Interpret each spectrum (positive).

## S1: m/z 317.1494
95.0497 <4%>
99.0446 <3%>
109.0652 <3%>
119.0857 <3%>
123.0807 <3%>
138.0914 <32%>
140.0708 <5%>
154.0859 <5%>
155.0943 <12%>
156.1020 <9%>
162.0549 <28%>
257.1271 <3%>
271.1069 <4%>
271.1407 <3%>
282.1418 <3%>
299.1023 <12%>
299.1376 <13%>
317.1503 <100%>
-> The ion is C17H21N2O4+. Retention 4.2 min.
Assigned peaks: 317.1503 = precursor; 271.1069 = C15H15N2O3+; 162.0549 = C9H8NO2+; 156.1020 = C8H14NO2+; 154.0859 = C8H12NO2+; 140.0708 = C7H10NO2+; 138.0914 = C8H12NO+; 119.0857 = C9H11+; 109.0652 = C7H9O+; 99.0446 = C5H7O2+; 95.0497 = C6H7O+

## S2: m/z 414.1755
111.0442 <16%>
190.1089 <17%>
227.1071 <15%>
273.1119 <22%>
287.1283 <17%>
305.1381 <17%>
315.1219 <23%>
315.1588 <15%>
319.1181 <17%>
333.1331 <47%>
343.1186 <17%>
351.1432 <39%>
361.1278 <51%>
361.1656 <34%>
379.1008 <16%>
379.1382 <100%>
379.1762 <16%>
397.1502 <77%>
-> Likely formula C19H24O9 ([M+NH4]+, ion C19H28NO9+). Retention 4.2 min.
Assigned peaks: 397.1502 = C19H25O9+; 379.1382 = C19H23O8+; 361.1278 = C19H21O7+; 351.1432 = C18H23O7+; 343.1186 = C19H19O6+; 333.1331 = C18H21O6+; 319.1181 = C17H19O6+; 315.1219 = C18H19O5+; 305.1381 = C17H21O5+; 287.1283 = C17H19O4+; 273.1119 = C16H17O4+; 227.1071 = C15H15O2+; 111.0442 = C6H7O2+

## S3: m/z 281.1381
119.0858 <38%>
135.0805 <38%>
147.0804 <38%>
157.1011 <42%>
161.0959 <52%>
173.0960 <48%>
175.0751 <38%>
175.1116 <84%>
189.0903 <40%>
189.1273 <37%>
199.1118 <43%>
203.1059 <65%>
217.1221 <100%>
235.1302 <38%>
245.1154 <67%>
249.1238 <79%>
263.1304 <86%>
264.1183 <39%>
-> Likely formula C15H20O5 ([M+H]+, ion C15H21O5+). Retention 4.3 min.
Assigned peaks: 217.1221 = C14H17O2+; 203.1059 = C13H15O2+; 199.1118 = C14H15O+; 189.1273 = C13H17O+; 189.0903 = C12H13O2+; 175.1116 = C12H15O+; 175.0751 = C11H11O2+; 157.1011 = C12H13+; 147.0804 = C10H11O+; 119.0858 = C9H11+

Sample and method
Source given for the study: environmental samples
Mass spectrometer: Q Exactive
Preparation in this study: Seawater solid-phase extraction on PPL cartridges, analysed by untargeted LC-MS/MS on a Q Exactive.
Extract: PPL solid-phase extraction
Material: coastal sea water DOM
Title: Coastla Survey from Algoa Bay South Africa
